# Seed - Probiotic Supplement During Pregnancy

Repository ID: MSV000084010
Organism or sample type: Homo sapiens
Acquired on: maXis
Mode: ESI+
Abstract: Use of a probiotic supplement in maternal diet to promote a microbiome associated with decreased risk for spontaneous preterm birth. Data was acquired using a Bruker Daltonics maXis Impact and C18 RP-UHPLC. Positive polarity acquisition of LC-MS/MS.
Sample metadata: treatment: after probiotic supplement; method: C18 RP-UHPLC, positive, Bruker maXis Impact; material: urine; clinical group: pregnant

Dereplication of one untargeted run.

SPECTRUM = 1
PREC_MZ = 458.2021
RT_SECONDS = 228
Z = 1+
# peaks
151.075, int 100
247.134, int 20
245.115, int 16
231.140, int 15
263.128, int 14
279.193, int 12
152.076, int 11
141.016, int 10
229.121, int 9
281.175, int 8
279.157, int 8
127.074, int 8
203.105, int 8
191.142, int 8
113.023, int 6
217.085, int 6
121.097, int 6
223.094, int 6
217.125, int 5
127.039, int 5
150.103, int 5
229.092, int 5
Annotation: Ion C21H32NO10+, likely [M+NH4]+ of C21H28O10; structure open. Likely class: Organooxygen compounds. (p = 0.93).
Candidates for C21H28O10 [M+NH4]+, with the chance of each: gamma-CEHC glucuronide, Cc1c(OC2OC(C(=O)O)C(O)C(O)C2O)cc2c(c1C)OC(C)(CCC(=O)O)CC2, p=18%; other, p=82%
Peak formulas, by exact mass: 113.023: C5H5O3+; 127.039: C6H7O3+; 151.075: C9H11O2+; 191.142: C13H19O+; 217.085: C13H13O3+; 229.092: C7H17O8+; 229.121: C15H17O2+; 263.128: C15H19O4+; 281.175: C16H25O4+

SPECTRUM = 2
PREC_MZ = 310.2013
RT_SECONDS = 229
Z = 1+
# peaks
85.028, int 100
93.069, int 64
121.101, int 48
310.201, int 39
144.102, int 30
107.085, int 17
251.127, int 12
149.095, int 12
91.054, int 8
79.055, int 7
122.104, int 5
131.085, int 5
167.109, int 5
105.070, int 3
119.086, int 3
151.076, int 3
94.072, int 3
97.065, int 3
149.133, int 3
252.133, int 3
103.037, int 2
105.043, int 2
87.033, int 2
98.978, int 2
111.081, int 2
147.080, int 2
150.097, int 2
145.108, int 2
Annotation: acylcarnitine; CAR 10:3; C17H27NO4; [M+H]+.
Peak formulas, by exact mass: 79.055: C6H7+; 85.028: C4H5O2+; 91.054: C7H7+; 93.069: C7H9+; 107.085: C8H11+; 121.101: C9H13+; 131.085: C10H11+; 144.102: C7H14NO2+; 149.095: C10H13O+; 251.127: C14H19O4+ loss of C3H9N; 310.201: C17H28NO4+ precursor

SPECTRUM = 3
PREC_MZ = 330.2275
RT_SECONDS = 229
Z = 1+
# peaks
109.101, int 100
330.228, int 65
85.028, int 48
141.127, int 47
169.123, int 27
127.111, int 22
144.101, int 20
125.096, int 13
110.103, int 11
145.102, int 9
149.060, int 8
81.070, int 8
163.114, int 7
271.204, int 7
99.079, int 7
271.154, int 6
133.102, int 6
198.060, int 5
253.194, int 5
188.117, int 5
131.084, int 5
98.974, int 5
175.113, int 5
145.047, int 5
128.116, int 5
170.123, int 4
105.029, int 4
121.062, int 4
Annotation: Fragments are those of a acylcarnitine. Mass fits CAR 10:1;O, C17H31NO5, as [M+H]+.
Peak formulas, by exact mass: 81.070: C6H9+; 85.028: C4H5O2+; 109.101: C8H13+; 125.096: C8H13O+; 127.111: C8H15O+; 141.127: C9H17O+; 144.101: C7H14NO2+; 149.060: C9H9O2+; 271.154: C14H23O5+ loss of C3H9N; 330.228: C17H32NO5+ precursor
